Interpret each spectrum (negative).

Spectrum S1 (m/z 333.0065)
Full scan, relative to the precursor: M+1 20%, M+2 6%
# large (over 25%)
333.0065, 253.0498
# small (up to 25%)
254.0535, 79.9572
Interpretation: C15H9O7S-; most likely C15H10O7S as [M-H]-. No structure assigned. RT 3.8 min. Energy setting: 30.
Peak assignments: 253.0498 C15H9O4- (SO3 lost); 333.0065 C15H9O7S- (precursor)
Candidates for C15H10O7S [M-H]-, with the chance of each: Daidzein 4'-sulfate, O=c1c(-c2ccc(OS(=O)(=O)O)cc2)coc2cc(O)ccc12 10%; [3-(4-hydroxyphenyl)-4-oxochromen-7-yl] hydrogen sulfate, O=c1c(-c2ccc(O)cc2)coc2cc(OS(=O)(=O)O)ccc12 3%; something else 87%

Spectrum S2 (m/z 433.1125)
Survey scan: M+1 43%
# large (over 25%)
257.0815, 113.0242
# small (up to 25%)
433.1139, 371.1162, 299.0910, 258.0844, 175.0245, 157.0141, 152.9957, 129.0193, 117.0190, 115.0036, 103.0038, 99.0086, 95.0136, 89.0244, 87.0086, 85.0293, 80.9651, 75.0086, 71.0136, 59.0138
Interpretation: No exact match. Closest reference: Chrysophanol glucuronide, Cc1cc(O)c2c(c1)C(=O)c1cccc(OC3OC(C(=O)O)C(O)C(O)C3O)c1C2=O ([M-H]- 429.0827), shifted by +4.0313 (+H4). So [M-H]- of C21H22O10. Most simply four more hydrogens, position undetermined. The link is tentative. RT 4.0 min. Energy setting: 30.
Peak assignments: 59.0138 C2H3O2-; 71.0136 C3H3O2-; 75.0086 C2H3O3-; 85.0293 C4H5O2-; 87.0086 C3H3O3-; 89.0244 C3H5O3-; 95.0136 C5H3O2-; 99.0086 C4H3O3-; 103.0038 C3H3O4-; 113.0242 C5H5O3-; 115.0036 C4H3O4-; 117.0190 C4H5O4-; 129.0193 C5H5O4-; 175.0245 C6H7O6-; 257.0815 C15H13O4-; 433.1139 C21H21O10- (precursor)

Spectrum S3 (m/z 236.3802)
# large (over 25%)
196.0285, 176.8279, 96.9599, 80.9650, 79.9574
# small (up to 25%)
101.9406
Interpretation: Unassigned. RT 4.0 min. Energy setting: 30.

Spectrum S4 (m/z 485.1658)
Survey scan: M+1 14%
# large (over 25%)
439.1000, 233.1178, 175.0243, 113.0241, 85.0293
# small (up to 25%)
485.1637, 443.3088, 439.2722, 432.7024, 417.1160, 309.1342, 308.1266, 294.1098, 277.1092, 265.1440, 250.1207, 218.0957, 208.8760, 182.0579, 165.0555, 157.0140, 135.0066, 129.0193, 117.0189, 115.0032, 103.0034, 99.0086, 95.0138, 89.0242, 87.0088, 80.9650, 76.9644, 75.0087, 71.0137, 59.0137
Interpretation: C22H29O12-; most likely C22H30O12 as [M-H]-. No structure assigned. RT 3.8 min. Energy setting: 30.
Peak assignments: 59.0137 C2H3O2-; 71.0137 C3H3O2-; 75.0087 C2H3O3-; 85.0293 C4H5O2-; 87.0088 C3H3O3-; 95.0138 C5H3O2-; 99.0086 C4H3O3-; 103.0034 C3H3O4-; 113.0241 C5H5O3-; 115.0032 C4H3O4-; 117.0189 C4H5O4-; 129.0193 C5H5O4-; 157.0140 C6H5O5-; 165.0555 C9H9O3-; 175.0243 C6H7O6-; 233.1178 C14H17O3-; 250.1207 C14H18O4-•; 265.1440 C15H21O4-; 309.1342 C16H21O6-; 485.1637 C22H29O12- (precursor)

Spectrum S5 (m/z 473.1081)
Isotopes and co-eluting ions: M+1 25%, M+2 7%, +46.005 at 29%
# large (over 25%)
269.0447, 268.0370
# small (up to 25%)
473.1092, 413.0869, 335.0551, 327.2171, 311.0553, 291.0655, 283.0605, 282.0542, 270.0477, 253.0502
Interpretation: Ion formula C23H21O11-; adduct and structure open. RT 3.9 min. Energy setting: 30.
Peak assignments: 268.0370 C15H8O5-•; 269.0447 C15H9O5-; 291.0655 C18H11O4-; 311.0553 C17H11O6-; 473.1092 C23H21O11- (precursor)

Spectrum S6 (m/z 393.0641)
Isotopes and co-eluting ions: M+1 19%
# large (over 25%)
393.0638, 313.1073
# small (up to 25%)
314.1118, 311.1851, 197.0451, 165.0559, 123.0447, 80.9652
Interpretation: C18H17O8S-; most likely C18H18O8S as [M-H]-. No structure assigned. RT 3.8 min. Energy setting: 30.
Peak assignments: 313.1073 C18H17O5- (SO3 lost); 393.0638 C18H17O8S- (precursor)

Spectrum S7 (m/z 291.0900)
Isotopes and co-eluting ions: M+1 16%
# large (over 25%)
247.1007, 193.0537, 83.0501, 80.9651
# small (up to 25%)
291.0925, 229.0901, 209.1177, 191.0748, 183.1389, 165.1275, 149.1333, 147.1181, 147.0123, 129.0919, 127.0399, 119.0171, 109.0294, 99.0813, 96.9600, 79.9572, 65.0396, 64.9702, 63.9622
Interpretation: C12H19O6S-; most likely C12H20O6S as [M-H]-. No structure assigned. RT 3.9 min. Energy setting: 30.
Peak assignments: 64.9702 HO2S-; 65.0396 C5H5-; 80.9651 HO3S-; 83.0501 C5H7O-; 96.9600 HO4S-; 119.0171 C4H7O2S-; 127.0399 C6H7O3-; 129.0919 C7H13O2-; 147.0123 C5H7O3S-; 149.1333 C11H17-; 183.1389 C11H19O2-; 193.0537 C7H13O4S- (C5H6O2 lost); 209.1177 C12H17O3- (H2O3S lost); 247.1007 C11H19O4S- (CO2 lost); 291.0925 C12H19O6S- (precursor)

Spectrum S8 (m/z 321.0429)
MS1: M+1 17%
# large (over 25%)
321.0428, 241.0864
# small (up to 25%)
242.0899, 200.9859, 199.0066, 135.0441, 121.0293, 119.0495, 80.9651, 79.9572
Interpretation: C15H13O6S-; most likely C15H14O6S as [M-H]-. No structure assigned. RT 4.1 min. Energy setting: 30.
Peak assignments: 121.0293 C7H5O2-; 241.0864 C15H13O3- (SO3 lost); 321.0428 C15H13O6S- (precursor)
Candidates for C15H14O6S [M-H]-, with the chance of each: O=S(=O)(O)Oc1ccc(C2COc3cc(O)ccc3C2)cc1 44%; O=S(=O)(O)Oc1ccc2c(c1)OCC(c1ccc(O)cc1)C2 (in silico) 3%; something else 53%

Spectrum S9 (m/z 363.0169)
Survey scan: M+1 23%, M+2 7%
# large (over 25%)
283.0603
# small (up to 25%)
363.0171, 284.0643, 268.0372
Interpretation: C16H11O8S-; most likely C16H12O8S as [M-H]-. No structure assigned. RT 3.9 min. Energy setting: 30.
Peak assignments: 283.0603 C16H11O5- (SO3 lost); 363.0171 C16H11O8S- (precursor)

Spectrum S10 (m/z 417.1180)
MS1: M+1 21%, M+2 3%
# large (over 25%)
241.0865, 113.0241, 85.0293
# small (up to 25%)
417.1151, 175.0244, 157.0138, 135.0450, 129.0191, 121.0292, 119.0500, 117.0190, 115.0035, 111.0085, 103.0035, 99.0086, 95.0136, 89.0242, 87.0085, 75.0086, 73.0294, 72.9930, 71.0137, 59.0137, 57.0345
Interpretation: C21H21O9-; most likely C21H22O9 as [M-H]-. No structure assigned. RT 3.8 min. Energy setting: 30.
Peak assignments: 59.0137 C2H3O2-; 71.0137 C3H3O2-; 75.0086 C2H3O3-; 85.0293 C4H5O2-; 87.0085 C3H3O3-; 95.0136 C5H3O2-; 99.0086 C4H3O3-; 103.0035 C3H3O4-; 113.0241 C5H5O3-; 115.0035 C4H3O4-; 117.0190 C4H5O4-; 121.0292 C7H5O2-; 129.0191 C5H5O4-; 175.0244 C6H7O6-; 241.0865 C15H13O3-; 417.1151 C21H21O9- (precursor)
Candidates for C21H22O9 [M-H]-, with the chance of each: Equol 4'-O-glucuronide, O=C(O)C1OC(Oc2ccc(C3COc4cc(O)ccc4C3)cc2)C(O)C(O)C1O 15%; Equol 7-O-glucuronide, O=C(O)C1OC(Oc2ccc3c(c2)OCC(c2ccc(O)cc2)C3)C(O)C(O)C1O 13%; something else 72%

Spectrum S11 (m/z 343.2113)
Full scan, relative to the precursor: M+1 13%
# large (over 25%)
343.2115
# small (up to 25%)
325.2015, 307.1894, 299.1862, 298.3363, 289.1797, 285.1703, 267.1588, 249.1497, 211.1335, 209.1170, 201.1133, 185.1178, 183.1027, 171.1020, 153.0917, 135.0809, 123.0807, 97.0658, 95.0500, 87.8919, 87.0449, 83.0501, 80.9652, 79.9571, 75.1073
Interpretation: Ion formula C18H31O6-; adduct and structure open. RT 3.9 min. Energy setting: 30.
Peak assignments: 83.0501 C5H7O-; 87.0449 C4H7O2-; 95.0500 C6H7O-; 97.0658 C6H9O-; 123.0807 C8H11O-; 135.0809 C9H11O-; 153.0917 C9H13O2-; 171.1020 C9H15O3-; 183.1027 C10H15O3-; 185.1178 C10H17O3-; 201.1133 C10H17O4-; 209.1170 C12H17O3-; 211.1335 C12H19O3-; 249.1497 C15H21O3- (C3H10O3 lost); 267.1588 C15H23O4- (C3H8O2 lost); 285.1703 C15H25O5- (C3H6O lost); 289.1797 C18H25O3- (3 H2O lost); 299.1862 C16H27O5- (C2H4O lost); 325.2015 C18H29O5- (H2O lost); 343.2115 C18H31O6- (precursor)

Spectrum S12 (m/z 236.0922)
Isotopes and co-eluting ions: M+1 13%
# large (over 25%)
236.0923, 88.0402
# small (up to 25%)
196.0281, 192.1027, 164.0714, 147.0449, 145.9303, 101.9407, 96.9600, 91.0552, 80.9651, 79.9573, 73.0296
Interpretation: Level 2: N-lactoyl-phenylalanine | C12H15NO4 | [M-H]- | CC(O)C(=O)NC(Cc1ccccc1)C(=O)O. RT 3.8 min. Energy setting: 30.
Peak assignments: 73.0296 C3H5O2-; 88.0402 C3H6NO2-; 91.0552 C7H7-; 147.0449 C9H7O2- (C3H7NO2 lost); 164.0714 C9H10NO2- (C3H4O2 lost); 192.1027 C11H14NO2- (CO2 lost); 236.0923 C12H14NO4- (precursor)

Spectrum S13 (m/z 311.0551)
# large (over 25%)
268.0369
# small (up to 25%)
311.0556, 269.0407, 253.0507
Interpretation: C17H11O6-; most likely C17H12O6 as [M-H]-. No structure assigned. RT 3.9 min. Energy setting: 30.
Peak assignments: 268.0369 C15H8O5-•; 311.0556 C17H11O6- (precursor)

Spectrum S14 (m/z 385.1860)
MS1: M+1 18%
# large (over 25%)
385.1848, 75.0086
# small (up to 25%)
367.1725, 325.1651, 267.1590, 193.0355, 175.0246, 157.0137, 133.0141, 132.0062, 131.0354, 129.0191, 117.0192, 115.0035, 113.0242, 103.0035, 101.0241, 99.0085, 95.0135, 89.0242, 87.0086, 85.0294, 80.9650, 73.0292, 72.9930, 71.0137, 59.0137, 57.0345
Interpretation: C19H29O8-; most likely C19H30O8 as [M-H]-. No structure assigned. RT 3.9 min. Energy setting: 30.
Peak assignments: 59.0137 C2H3O2-; 71.0137 C3H3O2-; 72.9930 C2HO3-; 73.0292 C3H5O2-; 75.0086 C2H3O3-; 85.0294 C4H5O2-; 87.0086 C3H3O3-; 89.0242 C3H5O3-; 103.0035 C3H3O4-; 113.0242 C5H5O3-; 115.0035 C4H3O4-; 117.0192 C4H5O4-; 129.0191 C5H5O4-; 131.0354 C5H7O4-; 157.0137 C6H5O5-; 175.0246 C6H7O6-; 193.0355 C6H9O7-; 325.1651 C17H25O6- (C2H4O2 lost); 385.1848 C19H29O8- (precursor)

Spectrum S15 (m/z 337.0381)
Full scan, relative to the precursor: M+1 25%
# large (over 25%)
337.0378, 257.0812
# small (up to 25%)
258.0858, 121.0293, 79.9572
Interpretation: C15H13O7S-; most likely C15H14O7S as [M-H]-. No structure assigned. RT 4.1 min. Energy setting: 30.
Peak assignments: 257.0812 C15H13O4- (SO3 lost); 337.0378 C15H13O7S- (precursor)

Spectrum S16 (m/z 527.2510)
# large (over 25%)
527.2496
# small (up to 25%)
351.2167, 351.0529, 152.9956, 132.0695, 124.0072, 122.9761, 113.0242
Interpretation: Unknown. RT 3.9 min. Energy setting: 30.

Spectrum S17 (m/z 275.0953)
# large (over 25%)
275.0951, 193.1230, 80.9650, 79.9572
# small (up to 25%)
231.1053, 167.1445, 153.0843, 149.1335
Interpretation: Ion formula C12H19O5S-; adduct and structure open. RT 4.1 min. Energy setting: 30.
Peak assignments: 80.9650 HO3S-; 193.1230 C12H17O2- (H2O3S lost); 231.1053 C11H19O3S- (CO2 lost); 275.0951 C12H19O5S- (precursor)

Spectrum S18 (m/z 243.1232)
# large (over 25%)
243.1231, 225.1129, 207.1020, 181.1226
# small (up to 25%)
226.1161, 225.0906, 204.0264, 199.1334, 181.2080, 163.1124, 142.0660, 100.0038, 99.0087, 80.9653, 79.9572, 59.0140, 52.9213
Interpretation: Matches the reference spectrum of 4-Oxododecanedioic acid. Formula C12H20O5, ion [M-H]-, structure O=C(O)CCC(=O)CCCCCCCC(=O)O. RT 3.9 min. Energy setting: 30.
Peak assignments: 59.0140 C2H3O2- acetate or sugar cross-ring ion; 99.0087 C4H3O3-; 163.1124 C11H15O- (CH4O4 lost); 181.1226 C11H17O2- (CH2O3 lost); 199.1334 C11H19O3- (CO2 lost); 207.1020 C12H15O3- (2 H2O lost); 225.1129 C12H17O4- (H2O lost); 243.1231 C12H19O5- (precursor)

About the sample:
Organism or sample type: Mus musculus
Instrument: Thermo Orbitrap Exploris 120
Run details: time: 8 weeks; dose: 24 mg/kg; extract: 80% methanol-water; treatment: sodium fluoride (gavage); strain: C57BL/6J; material: ileal contents
Project: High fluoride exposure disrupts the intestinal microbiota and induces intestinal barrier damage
